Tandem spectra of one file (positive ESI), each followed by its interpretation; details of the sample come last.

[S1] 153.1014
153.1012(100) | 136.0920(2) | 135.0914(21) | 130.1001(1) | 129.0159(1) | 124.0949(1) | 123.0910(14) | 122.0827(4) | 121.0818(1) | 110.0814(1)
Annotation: Likely formula C8H12N2O ([M+H]+, ion C8H13N2O+). Estimated probability 0.96. It comes off at 71 s.
Candidates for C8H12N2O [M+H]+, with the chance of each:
  2-(3,6-dimethylpyrazin-2-yl)ethanol, Cc1cnc(C)c(CCO)n1 30%
  2-(5,6-dimethylpyrazin-2-yl)ethanol, Cc1ncc(CCO)nc1C 7%
  Cc1cnc(CCO)c(C)n1 (in silico) 6%
  not listed 57%
Annotated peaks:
  m/z 122.0827 C7H10N2+•
  m/z 123.0910 C7H11N2+ (CH2O lost)
  m/z 135.0914 C8H11N2+ (H2O lost)
  m/z 153.1012 C8H13N2O+ precursor

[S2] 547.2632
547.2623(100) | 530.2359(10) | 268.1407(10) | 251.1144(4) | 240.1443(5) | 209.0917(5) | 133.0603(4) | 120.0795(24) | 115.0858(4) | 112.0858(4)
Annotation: Likely formula C24H34N8O7 ([M+H]+, ion C24H35N8O7+). Estimated probability 0.93. It comes off at 75 s.
Candidates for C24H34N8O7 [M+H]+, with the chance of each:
  N=C(N)NCCCC(NC(=O)C1CCC(=O)N1)C(=O)NC(Cc1ccccc1)C(=O)NC(CC(N)=O)C(=O)O (in silico) 17%
  not listed 83%
Annotated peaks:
  m/z 112.0858 C5H10N3+
  m/z 115.0858 C5H11N2O+
  m/z 120.0795 C8H10N+
  m/z 133.0603 C4H9N2O3+
  m/z 209.0917 C10H13N2O3+
  m/z 268.1407 C11H18N5O3+
  m/z 530.2359 C24H32N7O7+ (NH3 lost)
  m/z 547.2623 C24H35N8O7+ precursor

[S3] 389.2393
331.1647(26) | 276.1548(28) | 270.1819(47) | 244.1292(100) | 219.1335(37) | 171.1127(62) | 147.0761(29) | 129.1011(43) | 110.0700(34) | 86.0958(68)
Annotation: Likely formula C17H32N4O6 ([M+H]+, ion C17H33N4O6+). Estimated probability 0.97. It comes off at 79 s.
Annotated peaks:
  m/z 86.0958 C5H12N+
  m/z 110.0700 C5H8N3+
  m/z 129.1011 C6H13N2O+
  m/z 147.0761 C5H11N2O3+
  m/z 171.1127 C8H15N2O2+
  m/z 219.1335 C9H19N2O4+
  m/z 244.1292 C10H18N3O4+
  m/z 276.1548 C11H22N3O5+

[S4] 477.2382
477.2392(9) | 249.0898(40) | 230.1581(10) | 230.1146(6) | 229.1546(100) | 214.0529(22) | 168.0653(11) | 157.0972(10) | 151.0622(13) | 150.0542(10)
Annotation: Likely formula C20H36N4O7S ([M+H]+, ion C20H37N4O7S+). Estimated probability 0.91. It comes off at 81 s.
Candidates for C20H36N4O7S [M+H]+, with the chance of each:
  CCC(C)C(NC(=O)C1CCCN1C(=O)C(CCS(C)=O)NC(=O)C(N)C(C)O)C(=O)O (in silico) 8%
  CC(C)CC(NC(=O)C1CCCN1C(=O)C(CCS(C)=O)NC(=O)C(N)C(C)O)C(=O)O (in silico) 3%
  not listed 89%
Annotated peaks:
  m/z 150.0542 C8H8NO2+
  m/z 157.0972 C7H13N2O2+
  m/z 168.0653 C8H10NO3+
  m/z 214.0529 C9H12NO3S+
  m/z 229.1546 C11H21N2O3+
  m/z 477.2392 C20H37N4O7S+ precursor

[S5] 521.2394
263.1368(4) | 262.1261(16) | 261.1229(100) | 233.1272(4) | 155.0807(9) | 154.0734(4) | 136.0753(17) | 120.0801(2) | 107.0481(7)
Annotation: The ion is C28H33N4O6+. Likely class: Carboxylic acids and derivatives. Estimated probability 1.00. It comes off at 85 s.
Annotated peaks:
  m/z 107.0481 C7H7O+
  m/z 136.0753 C8H10NO+
  m/z 155.0807 C7H11N2O2+
  m/z 261.1229 C14H17N2O3+

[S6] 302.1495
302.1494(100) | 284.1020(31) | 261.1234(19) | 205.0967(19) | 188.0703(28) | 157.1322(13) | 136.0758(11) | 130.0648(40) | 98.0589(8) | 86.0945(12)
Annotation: The ion is C16H20N3O3+. Estimated probability 0.99. It comes off at 90 s.
Annotated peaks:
  m/z 98.0589 C5H8NO+
  m/z 130.0648 C9H8N+
  m/z 136.0758 C8H10NO+
  m/z 188.0703 C11H10NO2+
  m/z 205.0967 C11H13N2O2+ (C5H7NO lost)
  m/z 261.1234 C14H17N2O3+ (C2H3N lost)
  m/z 302.1494 C16H20N3O3+ precursor

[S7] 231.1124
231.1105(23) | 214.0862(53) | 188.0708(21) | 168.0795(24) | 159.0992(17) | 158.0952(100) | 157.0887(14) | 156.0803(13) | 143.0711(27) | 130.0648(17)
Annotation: Formula C13H14N2O2, ion [M+H]+. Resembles Tetrahydroharman-3-carboxylic acid (CC1NC(C(=O)O)Cc2c1[nH]c1ccccc21) but not peak for peak; possibly an isomer. It comes off at 95 s.
Annotated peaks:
  m/z 130.0648 C9H8N+
  m/z 156.0803 C11H10N+ (C2H5NO2 lost)
  m/z 157.0887 C11H11N+•
  m/z 158.0952 C11H12N+ (C2H3NO2 lost)
  m/z 168.0795 C12H10N+ (CH5NO2 lost)
  m/z 188.0708 C11H10NO2+ (C2H5N lost)
  m/z 214.0862 C13H12NO2+ (NH3 lost)
  m/z 231.1105 C13H15N2O2+ precursor

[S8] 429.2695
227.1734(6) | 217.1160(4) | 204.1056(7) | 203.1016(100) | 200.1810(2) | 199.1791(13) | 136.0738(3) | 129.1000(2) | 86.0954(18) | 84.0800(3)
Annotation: Likely formula C20H36N4O6 ([M+H]+, ion C20H37N4O6+). Likely class: Polypeptides. Estimated probability 0.99. It comes off at 100 s.
Annotated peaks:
  m/z 86.0954 C5H12N+
  m/z 199.1791 C11H23N2O+
  m/z 203.1016 C8H15N2O4+
  m/z 217.1160 C9H17N2O4+
  m/z 227.1734 C12H23N2O2+

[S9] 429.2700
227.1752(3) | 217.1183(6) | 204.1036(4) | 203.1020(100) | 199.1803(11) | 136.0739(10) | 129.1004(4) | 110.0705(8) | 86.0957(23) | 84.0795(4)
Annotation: Likely formula C20H36N4O6 ([M+H]+, ion C20H37N4O6+). Estimated probability 0.95. It comes off at 101 s.
Annotated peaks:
  m/z 84.0795 C5H10N+
  m/z 86.0957 C5H12N+
  m/z 110.0705 C5H8N3+
  m/z 199.1803 C11H23N2O+
  m/z 203.1020 C8H15N2O4+
  m/z 217.1183 C9H17N2O4+

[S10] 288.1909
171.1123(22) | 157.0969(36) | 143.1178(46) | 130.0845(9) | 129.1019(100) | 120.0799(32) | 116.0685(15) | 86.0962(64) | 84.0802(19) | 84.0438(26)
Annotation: Likely formula C13H25N3O4 ([M+H]+, ion C13H26N3O4+). Estimated probability 0.95. It comes off at 102 s.
Candidates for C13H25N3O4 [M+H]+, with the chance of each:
  Gly-Val-Leu, CC(C)CC(NC(=O)C(NC(=O)CN)C(C)C)C(=O)O 16%
  Gly-Leu-Val, CC(C)CC(NC(=O)CN)C(=O)NC(C(=O)O)C(C)C 11%
  Gly-Val-Ile, CCC(C)C(NC(=O)C(NC(=O)CN)C(C)C)C(=O)O 9%
  Gly-Ile-Val, CCC(C)C(NC(=O)CN)C(=O)NC(C(=O)O)C(C)C 7%
  not listed 57%
Annotated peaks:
  m/z 84.0438 C4H6NO+
  m/z 84.0802 C5H10N+
  m/z 86.0962 C5H12N+
  m/z 120.0799 C8H10N+
  m/z 129.1019 C6H13N2O+
  m/z 143.1178 C7H15N2O+
  m/z 157.0969 C7H13N2O2+
  m/z 171.1123 C8H15N2O2+

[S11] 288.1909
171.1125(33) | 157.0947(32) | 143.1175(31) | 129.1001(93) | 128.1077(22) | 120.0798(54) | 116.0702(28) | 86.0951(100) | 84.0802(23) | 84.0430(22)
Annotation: Likely formula C13H25N3O4 ([M+H]+, ion C13H26N3O4+). Estimated probability 0.94. It comes off at 104 s.
Candidates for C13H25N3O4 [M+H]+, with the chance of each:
  Gly-Val-Ile, CCC(C)C(NC(=O)C(NC(=O)CN)C(C)C)C(=O)O 6%
  Gly-Val-Leu, CC(C)CC(NC(=O)C(NC(=O)CN)C(C)C)C(=O)O 4%
  not listed 90%
Annotated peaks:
  m/z 84.0430 C4H6NO+
  m/z 84.0802 C5H10N+
  m/z 86.0951 C5H12N+
  m/z 116.0702 C5H10NO2+
  m/z 120.0798 C8H10N+
  m/z 128.1077 C7H14NO+
  m/z 143.1175 C7H15N2O+
  m/z 171.1125 C8H15N2O2+

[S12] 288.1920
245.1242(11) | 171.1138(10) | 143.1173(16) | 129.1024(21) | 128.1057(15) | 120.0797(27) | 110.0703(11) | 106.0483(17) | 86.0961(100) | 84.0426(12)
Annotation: Likely formula C13H25N3O4 ([M+H]+, ion C13H26N3O4+). Estimated probability 0.94. It comes off at 105 s.
Candidates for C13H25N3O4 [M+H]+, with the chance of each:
  Leu-Gly-Val, CC(C)CC(N)C(=O)NCC(=O)NC(C(=O)O)C(C)C 27%
  Ile-Gly-Val, CCC(C)C(N)C(=O)NCC(=O)NC(C(=O)O)C(C)C 17%
  not listed 56%
Annotated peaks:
  m/z 86.0961 C5H12N+
  m/z 106.0483 C3H8NO3+
  m/z 110.0703 C5H8N3+
  m/z 120.0797 C8H10N+
  m/z 128.1057 C7H14NO+
  m/z 129.1024 C6H13N2O+
  m/z 143.1173 C7H15N2O+

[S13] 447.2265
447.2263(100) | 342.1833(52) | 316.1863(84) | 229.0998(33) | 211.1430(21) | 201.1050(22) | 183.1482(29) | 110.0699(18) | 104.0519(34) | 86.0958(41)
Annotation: Likely formula C19H34N4O6S ([M+H]+, ion C19H35N4O6S+). Estimated probability 0.98. It comes off at 116 s.
Candidates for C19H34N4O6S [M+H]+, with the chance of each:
  CSCCC(N)C(=O)N1CCCC1C(=O)NC(CC(C)C)C(=O)NC(CO)C(=O)O (in silico) 8%
  CCC(C)C(NC(=O)C1CCCN1C(=O)C(N)CCSC)C(=O)NC(CO)C(=O)O (in silico) 7%
  not listed 85%
Annotated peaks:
  m/z 86.0958 C5H12N+
  m/z 104.0519 C4H10NS+
  m/z 110.0699 C5H8N3+
  m/z 183.1482 C10H19N2O+
  m/z 201.1050 C9H17N2OS+
  m/z 211.1430 C11H19N2O2+
  m/z 316.1863 C14H26N3O5+
  m/z 342.1833 C16H28N3O3S+
  m/z 447.2263 C19H35N4O6S+ precursor

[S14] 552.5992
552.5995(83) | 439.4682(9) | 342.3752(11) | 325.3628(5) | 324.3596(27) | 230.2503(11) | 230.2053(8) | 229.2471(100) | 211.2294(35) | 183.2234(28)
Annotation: Unknown. It comes off at 164 s.

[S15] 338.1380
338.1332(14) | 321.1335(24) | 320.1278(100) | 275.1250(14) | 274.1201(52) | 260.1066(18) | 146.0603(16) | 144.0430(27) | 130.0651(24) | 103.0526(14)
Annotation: The ion is C20H20NO4+. Estimated probability 0.98. It comes off at 199 s.
Annotated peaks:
  m/z 130.0651 C9H8N+
  m/z 144.0430 C9H6NO+
  m/z 146.0603 C9H8NO+
  m/z 260.1066 C18H14NO+ (C2H6O3 lost)
  m/z 274.1201 C19H16NO+ (CH2O2 + H2O lost)
  m/z 320.1278 C20H18NO3+ (H2O lost)

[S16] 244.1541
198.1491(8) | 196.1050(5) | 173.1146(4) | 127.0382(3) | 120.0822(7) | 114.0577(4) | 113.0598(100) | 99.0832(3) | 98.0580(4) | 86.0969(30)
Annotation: The ion is C12H22NO4+. Estimated probability 0.99. It comes off at 205 s.
Annotated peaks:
  m/z 86.0969 C5H12N+
  m/z 113.0598 C6H9O2+
  m/z 198.1491 C11H20NO2+ (CH2O2 lost)

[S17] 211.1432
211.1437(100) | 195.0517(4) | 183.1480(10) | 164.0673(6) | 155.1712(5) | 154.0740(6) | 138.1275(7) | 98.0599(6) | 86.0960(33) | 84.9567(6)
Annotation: The ion is C11H19N2O2+. Estimated probability 0.94. It comes off at 265 s.
Candidates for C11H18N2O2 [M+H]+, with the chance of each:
  Cyclo(proline-leucine), CC(C)CC1NC(=O)C2CCCN2C1=O 12%
  CCCCC1NC(=O)C2CCCN2C1=O 11%
  not listed 77%
Annotated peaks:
  m/z 86.0960 C5H12N+
  m/z 98.0599 C5H8NO+
  m/z 138.1275 C9H16N+ (C2H3NO2 lost)
  m/z 154.0740 C7H10N2O2+•
  m/z 183.1480 C10H19N2O+ (CO lost)
  m/z 211.1437 C11H19N2O2+ precursor

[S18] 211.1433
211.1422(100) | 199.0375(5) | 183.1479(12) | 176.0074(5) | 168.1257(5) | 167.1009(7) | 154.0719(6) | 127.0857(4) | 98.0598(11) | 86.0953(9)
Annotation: The ion is C11H19N2O2+. Estimated probability 0.94. It comes off at 330 s.
Candidates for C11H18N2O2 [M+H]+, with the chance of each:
  Cyclo(proline-leucine), CC(C)CC1NC(=O)C2CCCN2C1=O 22%
  CCCCC1NC(=O)C2CCCN2C1=O 6%
  not listed 72%
Annotated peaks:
  m/z 86.0953 C5H12N+
  m/z 98.0598 C5H8NO+
  m/z 127.0857 C6H11N2O+ (C5H8O lost)
  m/z 183.1479 C10H19N2O+ (CO lost)
  m/z 211.1422 C11H19N2O2+ precursor

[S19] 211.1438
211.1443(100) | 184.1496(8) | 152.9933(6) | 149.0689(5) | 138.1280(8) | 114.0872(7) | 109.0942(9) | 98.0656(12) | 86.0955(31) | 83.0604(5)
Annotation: Likely formula C11H18N2O2 ([M+H]+, ion C11H19N2O2+). Estimated probability 0.92. It comes off at 345 s.
Candidates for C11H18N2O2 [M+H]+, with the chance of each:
  Cyclo(proline-leucine), CC(C)CC1NC(=O)C2CCCN2C1=O 21%
  not listed 79%
Annotated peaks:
  m/z 83.0604 C4H7N2+
  m/z 86.0955 C5H12N+
  m/z 138.1280 C9H16N+ (C2H3NO2 lost)
  m/z 211.1443 C11H19N2O2+ precursor

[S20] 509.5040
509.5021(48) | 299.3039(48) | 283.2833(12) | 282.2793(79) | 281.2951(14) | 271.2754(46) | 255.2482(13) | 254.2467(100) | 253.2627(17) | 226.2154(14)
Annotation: Likely formula C32H64N2O2 ([M+H]+, ion C32H65N2O2+). Estimated probability 0.94. It comes off at 559 s.
Candidates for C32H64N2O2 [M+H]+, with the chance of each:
  N-[2-(tetradecanoylamino)ethyl]hexadecanamide, CCCCCCCCCCCCCCCC(=O)NCCNC(=O)CCCCCCCCCCCCC 50%
  not listed 50%
Annotated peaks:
  m/z 226.2154 C14H28NO+
  m/z 253.2627 C16H33N2+
  m/z 254.2467 C16H32NO+
  m/z 271.2754 C16H35N2O+
  m/z 281.2951 C18H37N2+
  m/z 282.2793 C18H36NO+
  m/z 299.3039 C18H39N2O+
  m/z 509.5021 C32H65N2O2+ precursor

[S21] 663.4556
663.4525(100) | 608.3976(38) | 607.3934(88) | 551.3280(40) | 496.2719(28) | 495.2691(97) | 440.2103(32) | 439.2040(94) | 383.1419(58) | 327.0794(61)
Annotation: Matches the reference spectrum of Tris(2,4-di-tert-butylphenyl)phosphate. Formula C42H63O4P, ion [M+H]+, structure c1(C(C)(C)C)cc(C(C)(C)C)ccc1OP(=O)(Oc1ccc(C(C)(C)C)cc1C(C)(C)C)Oc1ccc(C(C)(C)C)cc1C(C)(C)C. It comes off at 573 s.
Annotated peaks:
  m/z 383.1419 C22H24O4P+
  m/z 439.2040 C26H32O4P+
  m/z 551.3280 C34H48O4P+
  m/z 607.3934 C38H56O4P+ (C4H8 lost)
  m/z 663.4525 C42H64O4P+ precursor

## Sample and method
Source given for the study: Homo sapiens
Mass spectrometer: maXis
Extract: SPE, 100% methanol elution
Method: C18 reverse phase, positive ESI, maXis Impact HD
Setting: aerobic
Material: culture supernatant
Medium: tryptic soy broth
Strain: Lactobacillus jensenii SJ-7A-US
Dataset: HMP cultures full set
